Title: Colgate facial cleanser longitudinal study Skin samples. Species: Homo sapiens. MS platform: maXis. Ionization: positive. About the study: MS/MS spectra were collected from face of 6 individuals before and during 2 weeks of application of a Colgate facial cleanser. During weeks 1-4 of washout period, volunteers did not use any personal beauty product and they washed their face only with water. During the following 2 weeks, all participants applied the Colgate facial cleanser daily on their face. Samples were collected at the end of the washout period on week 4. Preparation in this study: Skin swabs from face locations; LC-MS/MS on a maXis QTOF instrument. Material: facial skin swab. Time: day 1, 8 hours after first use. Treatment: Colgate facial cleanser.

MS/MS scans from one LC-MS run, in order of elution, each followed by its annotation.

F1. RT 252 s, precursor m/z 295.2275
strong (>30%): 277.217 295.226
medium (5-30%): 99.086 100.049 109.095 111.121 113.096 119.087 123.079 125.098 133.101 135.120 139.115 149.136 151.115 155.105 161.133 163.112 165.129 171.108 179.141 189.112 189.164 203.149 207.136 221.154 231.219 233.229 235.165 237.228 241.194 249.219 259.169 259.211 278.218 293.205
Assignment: Ion formula C18H31O3+; adduct and structure open. (p = 0.99).
Assigned peaks: 295.226 = C18H31O3+ (precursor) | 277.217 = C18H29O2+ (loss of H2O) | 241.194 = C18H25+ (loss of 3 H2O) | 221.154 = C14H21O2+ (loss of C4H10O) | 207.136 = C13H19O2+ (loss of C5H12O) | 189.164 = C14H21+ | 163.112 = C11H15O+ | 161.133 = C12H17+ | 133.101 = C10H13+ | 123.079 = C8H11O+ | 113.096 = C7H13O+

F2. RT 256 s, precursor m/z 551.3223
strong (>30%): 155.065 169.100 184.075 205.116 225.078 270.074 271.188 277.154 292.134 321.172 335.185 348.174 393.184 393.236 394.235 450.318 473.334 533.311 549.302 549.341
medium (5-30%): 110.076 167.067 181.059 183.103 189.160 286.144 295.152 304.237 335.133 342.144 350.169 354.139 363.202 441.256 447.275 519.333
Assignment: No confident match or formula.

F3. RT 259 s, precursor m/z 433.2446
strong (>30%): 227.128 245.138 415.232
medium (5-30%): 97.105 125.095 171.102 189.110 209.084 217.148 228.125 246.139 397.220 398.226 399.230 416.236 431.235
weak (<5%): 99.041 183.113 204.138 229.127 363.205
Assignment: Tentative composition C21H37O9+.
Assigned peaks: 415.232 = C21H35O8+ (loss of H2O) | 397.220 = C21H33O7+ (loss of 2 H2O) | 245.138 = C12H21O5+ | 227.128 = C12H19O4+ | 171.102 = C9H15O3+ | 125.095 = C8H13O+

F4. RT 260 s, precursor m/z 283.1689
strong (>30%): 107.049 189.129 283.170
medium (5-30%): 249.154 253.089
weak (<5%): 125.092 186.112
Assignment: Ion formula C19H23O2+; adduct and structure open. (p = 1.00).
Assigned peaks: 283.170 = C19H23O2+ (precursor) | 189.129 = C13H17O+ (loss of C6H6O) | 107.049 = C7H7O+
Ranked candidates for C19H24O3 [M+H-H2O]+: Centrolobol, Oc1ccc(CCCCC(O)CCc2ccc(O)cc2)cc1 10% | other 90%

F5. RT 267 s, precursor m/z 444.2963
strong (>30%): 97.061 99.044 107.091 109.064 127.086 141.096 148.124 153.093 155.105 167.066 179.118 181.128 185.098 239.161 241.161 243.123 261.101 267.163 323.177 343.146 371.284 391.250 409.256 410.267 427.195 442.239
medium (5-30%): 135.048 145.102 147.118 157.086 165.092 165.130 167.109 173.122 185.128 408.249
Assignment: No confident match or formula.

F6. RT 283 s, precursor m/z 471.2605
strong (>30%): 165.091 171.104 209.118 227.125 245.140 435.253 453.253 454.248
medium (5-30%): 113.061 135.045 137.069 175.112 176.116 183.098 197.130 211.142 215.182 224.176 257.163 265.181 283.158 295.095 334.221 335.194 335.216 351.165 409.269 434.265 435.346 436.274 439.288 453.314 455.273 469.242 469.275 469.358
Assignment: No annotation.

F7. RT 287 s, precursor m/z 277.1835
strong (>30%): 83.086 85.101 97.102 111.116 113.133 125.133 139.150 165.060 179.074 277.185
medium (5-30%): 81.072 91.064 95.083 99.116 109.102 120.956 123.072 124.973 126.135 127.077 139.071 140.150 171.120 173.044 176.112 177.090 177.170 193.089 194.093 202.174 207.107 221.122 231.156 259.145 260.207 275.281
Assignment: Ion formula C14H29O3S+; adduct and structure open. (p = 0.97).
Assigned peaks: 277.185 = C14H29O3S+ (precursor) | 221.122 = C10H21O3S+ (loss of C4H8) | 193.089 = C8H17O3S+ (loss of C6H12) | 179.074 = C7H15O3S+ (loss of C7H14) | 171.120 = C10H19S+ | 125.133 = C9H17+ | 113.133 = C8H17+ | 111.116 = C8H15+ | 109.102 = C8H13+ | 99.116 = C7H15+ | 97.102 = C7H13+ | 85.101 = C6H13+ | 83.086 = C6H11+

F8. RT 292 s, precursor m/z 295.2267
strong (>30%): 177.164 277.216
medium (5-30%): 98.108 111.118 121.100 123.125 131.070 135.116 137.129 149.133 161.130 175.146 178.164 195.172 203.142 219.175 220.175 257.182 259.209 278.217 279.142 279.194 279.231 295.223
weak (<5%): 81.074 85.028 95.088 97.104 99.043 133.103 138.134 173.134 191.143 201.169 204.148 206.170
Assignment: Ion formula C18H31O3+; adduct and structure open. (p = 0.98).
Assigned peaks: 295.223 = C18H31O3+ (precursor) | 279.194 = C17H27O3+ (loss of CH4) | 277.216 = C18H29O2+ (loss of H2O) | 219.175 = C15H23O+ (loss of C3H8O2) | 191.143 = C13H19O+ | 177.164 = C13H21+ | 149.133 = C11H17+ | 135.116 = C10H15+ | 131.070 = C6H11O3+ | 121.100 = C9H13+ | 99.043 = C5H7O2+ | 85.028 = C4H5O2+

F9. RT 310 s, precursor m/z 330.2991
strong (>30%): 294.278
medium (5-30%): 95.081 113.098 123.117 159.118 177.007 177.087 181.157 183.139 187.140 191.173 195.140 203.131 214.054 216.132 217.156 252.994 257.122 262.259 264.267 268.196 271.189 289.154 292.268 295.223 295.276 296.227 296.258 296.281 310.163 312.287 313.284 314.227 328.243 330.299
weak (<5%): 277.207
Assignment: Ion formula C19H40NO3+; adduct and structure open. (p = 0.92).
Assigned peaks: 330.299 = C19H40NO3+ (precursor) | 312.287 = C19H38NO2+ (loss of H2O) | 296.258 = C18H34NO2+ (loss of CH6O) | 294.278 = C19H36NO+ (loss of 2 H2O) | 264.267 = C18H34N+ (loss of CH6O3) | 123.117 = C9H15+

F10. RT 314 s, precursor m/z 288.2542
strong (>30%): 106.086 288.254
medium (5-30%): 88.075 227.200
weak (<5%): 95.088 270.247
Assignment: [M+H]+ of C16H33NO3: Lauryl diethanolamide, CCCCCCCCCCCC(=O)N(CCO)CCO, or an isomer much like it. (p = 0.97).
Assigned peaks: 288.254 = C16H34NO3+ (precursor) | 227.200 = C14H27O2+ (loss of C2H7NO) | 106.086 = C4H12NO2+ | 88.075 = C4H10NO+
Ranked candidates for C16H33NO3 [M+H]+: Lauryl diethanolamide, CCCCCCCCCCCC(=O)N(CCO)CCO 16% | other 84%

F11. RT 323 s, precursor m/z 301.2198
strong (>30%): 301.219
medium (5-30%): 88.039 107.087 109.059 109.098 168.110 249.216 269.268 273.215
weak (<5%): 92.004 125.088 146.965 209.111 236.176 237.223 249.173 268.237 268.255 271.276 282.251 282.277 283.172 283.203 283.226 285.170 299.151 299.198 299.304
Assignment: Unknown.

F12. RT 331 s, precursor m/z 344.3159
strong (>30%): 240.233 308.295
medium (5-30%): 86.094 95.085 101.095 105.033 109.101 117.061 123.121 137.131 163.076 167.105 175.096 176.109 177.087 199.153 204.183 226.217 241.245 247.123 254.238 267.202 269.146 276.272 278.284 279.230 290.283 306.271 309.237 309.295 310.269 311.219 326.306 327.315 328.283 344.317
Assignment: Ion formula C20H42NO3+; adduct and structure open. (p = 0.99).
Assigned peaks: 344.317 = C20H42NO3+ (precursor) | 328.283 = C19H38NO3+ (loss of CH4) | 326.306 = C20H40NO2+ (loss of H2O) | 308.295 = C20H38NO+ (loss of 2 H2O) | 290.283 = C20H36N+ (loss of 3 H2O) | 278.284 = C19H36N+ (loss of CH6O3) | 240.233 = C15H30NO+ | 226.217 = C14H28NO+ | 167.105 = C10H15O2+ | 109.101 = C8H13+ | 101.095 = C6H13O+ | 95.085 = C7H11+

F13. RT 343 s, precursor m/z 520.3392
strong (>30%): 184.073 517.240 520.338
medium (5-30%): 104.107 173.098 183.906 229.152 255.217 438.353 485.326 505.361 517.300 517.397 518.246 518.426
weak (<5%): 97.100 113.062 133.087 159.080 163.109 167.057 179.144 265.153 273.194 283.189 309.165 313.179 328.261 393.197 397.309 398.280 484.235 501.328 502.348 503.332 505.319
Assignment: LPC 18:2, C26H50NO7P, [M+H]+; lysophosphatidylcholine by its class-specific fragments. Double-bond position and branching are not determined.
Assigned peaks: 520.338 = C26H51NO7P+ (precursor) | 438.353 = C26H48NO4+ (loss of H3O3P) | 398.280 = C22H41NO3P+ | 397.309 = C20H46O5P+ | 313.179 = C13H30O6P+ | 283.189 = C16H27O4+ | 184.073 = C5H15NO4P+ | 179.144 = C12H19O+ | 159.080 = C11H11O+ | 104.107 = C5H14NO+ | 97.100 = C7H13+

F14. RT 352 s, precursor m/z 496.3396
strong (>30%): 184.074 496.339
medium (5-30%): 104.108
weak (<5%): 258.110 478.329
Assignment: LPC 16:0, C24H50NO7P, [M+H]+; lysophosphatidylcholine by its class-specific fragments. Branching and the place of the chain on the backbone are not determined.
Assigned peaks: 496.339 = C24H51NO7P+ (precursor) | 478.329 = C24H49NO6P+ (loss of H2O) | 104.108 = C5H14NO+

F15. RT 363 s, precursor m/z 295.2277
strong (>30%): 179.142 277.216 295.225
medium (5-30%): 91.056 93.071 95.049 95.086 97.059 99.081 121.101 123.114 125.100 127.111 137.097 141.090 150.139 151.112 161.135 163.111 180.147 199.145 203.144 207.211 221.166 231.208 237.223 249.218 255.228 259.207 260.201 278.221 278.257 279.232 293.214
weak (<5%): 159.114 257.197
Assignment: Ion formula C18H31O3+; adduct and structure open. (p = 0.99).
Assigned peaks: 295.225 = C18H31O3+ (precursor) | 277.216 = C18H29O2+ (loss of H2O) | 207.211 = C15H27+ (loss of C3H4O3) | 179.142 = C12H19O+ | 163.111 = C11H15O+ | 151.112 = C10H15O+ | 141.090 = C8H13O2+ | 137.097 = C9H13O+ | 127.111 = C8H15O+ | 121.101 = C9H13+ | 99.081 = C6H11O+ | 95.086 = C7H11+ | 95.049 = C6H7O+ | 93.071 = C7H9+

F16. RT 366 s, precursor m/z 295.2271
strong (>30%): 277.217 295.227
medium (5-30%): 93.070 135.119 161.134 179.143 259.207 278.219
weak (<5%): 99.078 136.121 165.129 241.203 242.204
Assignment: C18H31O3+; most likely C18H30O3 as [M+H]+. No structure assigned. (p = 0.91).
Assigned peaks: 295.227 = C18H31O3+ (precursor) | 277.217 = C18H29O2+ (loss of H2O) | 259.207 = C18H27O+ (loss of 2 H2O) | 179.143 = C12H19O+ | 93.070 = C7H9+

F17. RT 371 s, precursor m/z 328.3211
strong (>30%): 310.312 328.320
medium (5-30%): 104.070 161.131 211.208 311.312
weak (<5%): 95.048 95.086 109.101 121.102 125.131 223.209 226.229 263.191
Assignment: Ion formula C20H42NO2+; adduct and structure open. (p = 0.95).
Assigned peaks: 328.320 = C20H42NO2+ (precursor) | 310.312 = C20H40NO+ (loss of H2O) | 161.131 = C12H17+ | 125.131 = C9H17+ | 109.101 = C8H13+ | 104.070 = C4H10NO2+ | 95.086 = C7H11+

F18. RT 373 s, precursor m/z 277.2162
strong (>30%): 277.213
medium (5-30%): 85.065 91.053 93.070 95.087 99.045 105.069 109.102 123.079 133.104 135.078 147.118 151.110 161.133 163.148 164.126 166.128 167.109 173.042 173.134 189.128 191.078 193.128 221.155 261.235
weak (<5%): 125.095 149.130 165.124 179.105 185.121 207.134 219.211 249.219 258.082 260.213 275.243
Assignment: Ion formula C18H29O2+; adduct and structure open. (p = 1.00).
Assigned peaks: 277.213 = C18H29O2+ (precursor) | 249.219 = C17H29O+ (loss of CO) | 221.155 = C14H21O2+ (loss of C4H8) | 219.211 = C16H27+ (loss of C2H2O2) | 189.128 = C13H17O+ (loss of C5H12O) | 179.105 = C11H15O2+ (loss of C7H14) | 163.148 = C12H19+ | 161.133 = C12H17+ | 151.110 = C10H15O+ | 147.118 = C11H15+ | 125.095 = C8H13O+ | 109.102 = C8H13+ | 105.069 = C8H9+ | 99.045 = C5H7O2+ | 93.070 = C7H9+ | 91.053 = C7H7+ | 85.065 = C5H9O+
